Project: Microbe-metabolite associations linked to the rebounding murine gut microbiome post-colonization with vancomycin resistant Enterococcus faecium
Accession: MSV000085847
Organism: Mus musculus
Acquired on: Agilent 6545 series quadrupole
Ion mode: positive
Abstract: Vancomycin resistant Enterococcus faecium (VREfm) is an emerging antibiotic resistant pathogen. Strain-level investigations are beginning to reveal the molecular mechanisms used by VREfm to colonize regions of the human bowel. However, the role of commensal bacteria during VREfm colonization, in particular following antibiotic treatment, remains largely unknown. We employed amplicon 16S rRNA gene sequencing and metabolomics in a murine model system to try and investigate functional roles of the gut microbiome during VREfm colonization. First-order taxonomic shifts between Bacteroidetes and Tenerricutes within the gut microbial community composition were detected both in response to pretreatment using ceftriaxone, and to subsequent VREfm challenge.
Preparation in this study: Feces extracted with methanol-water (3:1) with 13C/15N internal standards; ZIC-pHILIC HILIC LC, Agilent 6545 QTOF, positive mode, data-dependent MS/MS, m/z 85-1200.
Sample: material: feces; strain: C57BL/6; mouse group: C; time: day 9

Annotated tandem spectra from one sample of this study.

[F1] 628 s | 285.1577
moz:285.1551, I:194, ann:precursor / moz:267.1433, I:30 / moz:243.1447, I:316, ann:C10H19N4O3+ / moz:239.1502, I:102, ann:C11H19N4O2+ / moz:198.1228, I:117, ann:C9H16N3O2+ / moz:197.1391, I:36 / moz:182.1288, I:29 / moz:180.1129, I:999, ann:C9H14N3O+ / moz:130.0863, I:45, ann:C6H12NO2+ / moz:114.0657, I:32 / moz:86.0965, I:22 / moz:84.0810, I:90, ann:C5H10N+ / moz:70.0655, I:32 / moz:44.0492, I:38
Call: C12H21N4O4+; most likely C12H20N4O4 as [M+H]+. No structure assigned. Likely class: Carboxylic acids and derivatives. Estimated probability 0.95.

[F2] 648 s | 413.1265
moz:260.0570, I:13 / moz:242.0461, I:13 / moz:224.0365, I:22 / moz:218.0471, I:51, ann:C8H12NO4S+ / moz:200.0376, I:44, ann:C8H10NO3S+ / moz:172.0437, I:17 / moz:164.0363, I:14 / moz:162.0224, I:93, ann:C5H8NO3S+ / moz:136.0616, I:999, ann:C5H6N5+ / moz:130.0495, I:121, ann:C5H8NO3+ / moz:122.0261, I:21 / moz:97.0280, I:181, ann:C5H5O2+ / moz:86.0588, I:18 / moz:44.0496, I:11
Call: C15H21N6O6S+; most likely C15H20N6O6S as [M+H]+. No structure assigned. Likely class: 5'-deoxyribonucleosides. Estimated probability 0.99.
Chance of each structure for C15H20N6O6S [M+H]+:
- CC(=O)NC(CSCC1OC(n2cnc3c(N)ncnc32)C(O)C1O)C(=O)O (in silico) (0.22)
- none of these (0.78)

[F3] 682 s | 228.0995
moz:111.0555, I:43, ann:C5H7N2O+ / moz:110.0711, I:999, ann:C5H8N3+ / moz:95.0600, I:164, ann:C5H7N2+ / moz:93.0447, I:500, ann:C5H5N2+ / moz:86.0601, I:24 / moz:83.0602, I:876, ann:C4H7N2+ / moz:82.0523, I:114 / moz:81.0446, I:82, ann:C4H5N2+ / moz:70.0647, I:48, ann:C4H8N+ / moz:68.0495, I:85, ann:C4H6N+ / moz:66.0340, I:24 / moz:56.0492, I:218, ann:C3H6N+ / moz:45.0331, I:125, ann:C2H5O+ / moz:41.0380, I:43, ann:C3H5+
Call: C9H14N3O4+; most likely C9H13N3O4 as [M+H]+. No structure assigned. Likely class: Carboxylic acids and derivatives. Estimated probability 0.99.
Chance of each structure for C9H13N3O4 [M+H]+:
- CC(O)C(=O)NC(Cc1cnc[nH]1)C(=O)O (in silico) (0.20)
- none of these (0.80)

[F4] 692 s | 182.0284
moz:182.0271, I:999, ann:precursor / moz:164.0166, I:49, ann:C8H6NOS+ / moz:154.0322, I:93, ann:C7H8NOS+ / moz:138.0522, I:24 / moz:138.0368, I:49, ann:C7H8NS+ / moz:137.0290, I:183, ann:C7H7NS+• / moz:136.0214, I:535, ann:C7H6NS+ / moz:120.0444, I:28, ann:C7H6NO+ / moz:112.0205, I:13 / moz:111.0134, I:14 / moz:110.0694, I:61 / moz:96.0439, I:16 / moz:80.0490, I:15 / moz:78.0335, I:54, ann:C5H4N+
Call: Ion formula C8H8NO2S+; adduct and structure open. Estimated probability 0.99.
Chance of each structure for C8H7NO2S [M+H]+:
- [1,3]thiazolo[3,2-a]pyridine-8a-carboxylic acid, O=C(O)C12C=CC=CN1C=CS2 (0.08)
- O=C(O)C1CSc2ncccc21 (in silico) (0.05)
- O=C([O-])C1CSc2cccc[n+]21 (in silico) (0.04)
- none of these (0.83)

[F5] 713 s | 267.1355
moz:96.0440, I:326, ann:C5H6NO+ / moz:94.0640, I:38 / moz:85.0640, I:67, ann:C5H9O+ / moz:84.0805, I:999, ann:C5H10N+ / moz:74.0236, I:83, ann:C2H4NO2+ / moz:69.0707, I:32 / moz:68.0491, I:40, ann:C4H6N+ / moz:67.0538, I:281, ann:C5H7+ / moz:60.0444, I:79, ann:C2H6NO+ / moz:57.0697, I:30 / moz:56.0490, I:79, ann:C3H6N+ / moz:43.0172, I:64, ann:C2H3O+ / moz:42.0330, I:39 / moz:41.0379, I:70, ann:C3H5+
Call: Ion formula C13H19N2O4+; adduct and structure open. Likely class: Carboxylic acids and derivatives. Estimated probability 0.96.
Chance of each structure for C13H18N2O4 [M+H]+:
- CC(=O)NC(CCCCn1ccc(=O)cc1)C(=O)O (in silico) (0.12)
- CC(=O)NC(CCCC[n+]1cccc(O)c1)C(=O)[O-] (in silico) (0.03)
- none of these (0.85)

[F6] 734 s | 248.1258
moz:231.0972, I:999, ann:C9H15N2O5+ / moz:230.1020, I:12 / moz:213.0873, I:138, ann:C9H13N2O4+ / moz:188.0911, I:33 / moz:187.1076, I:129, ann:C8H15N2O3+ / moz:185.0920, I:390, ann:C8H13N2O3+ / moz:176.1036, I:17 / moz:159.0760, I:232, ann:C6H11N2O3+ / moz:115.0863, I:241, ann:C5H11N2O+ / moz:114.0548, I:430, ann:C5H8NO2+ / moz:113.0707, I:156, ann:C5H9N2O+ / moz:90.0545, I:89, ann:C3H8NO2+ / moz:70.0651, I:198, ann:C4H8N+ / moz:45.0330, I:20
Call: C9H18N3O5+; most likely C9H17N3O5 as [M+H]+. No structure assigned. Likely class: Carboxylic acids and derivatives. Estimated probability 0.98.

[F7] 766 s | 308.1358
moz:128.0705, I:188, ann:C6H10NO2+ / moz:125.0457, I:162 / moz:98.0594, I:999, ann:C5H8NO+ / moz:97.0279, I:313, ann:C5H5O2+ / moz:87.0440, I:891, ann:C4H7O2+ / moz:86.0600, I:327, ann:C4H8NO+ / moz:85.0278, I:231, ann:C4H5O2+ / moz:82.0641, I:155, ann:C5H8N+ / moz:70.0648, I:430, ann:C4H8N+ / moz:69.0333, I:374, ann:C4H5O+ / moz:57.0333, I:201, ann:C3H5O+ / moz:55.0180, I:221, ann:C3H3O+ / moz:45.0330, I:370, ann:C2H5O+ / moz:43.0174, I:881, ann:C2H3O+
Call: C12H22NO8+; most likely C12H21NO8 as [M+H]+. No structure assigned. Estimated probability 0.92.

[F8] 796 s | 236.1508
moz:236.1491, I:999, ann:precursor / moz:144.1007, I:15, ann:C7H14NO2+ / moz:131.0705, I:25, ann:C6H11O3+ / moz:105.0544, I:15, ann:C4H9O3+ / moz:87.0435, I:128, ann:C4H7O2+ / moz:85.0289, I:29, ann:C4H5O2+ / moz:75.0440, I:91, ann:C3H7O2+ / moz:73.0275, I:26, ann:C3H5O2+ / moz:60.0803, I:107, ann:C3H10N+ / moz:60.0445, I:14, ann:C2H6NO+ / moz:59.0728, I:162 / moz:58.0651, I:196, ann:C3H8N+ / moz:57.0332, I:133, ann:C3H5O+ / moz:45.0331, I:52, ann:C2H5O+
Call: Ion formula C10H22NO5+; adduct and structure open. Likely class: Carboxylic acids and derivatives. Estimated probability 0.99.
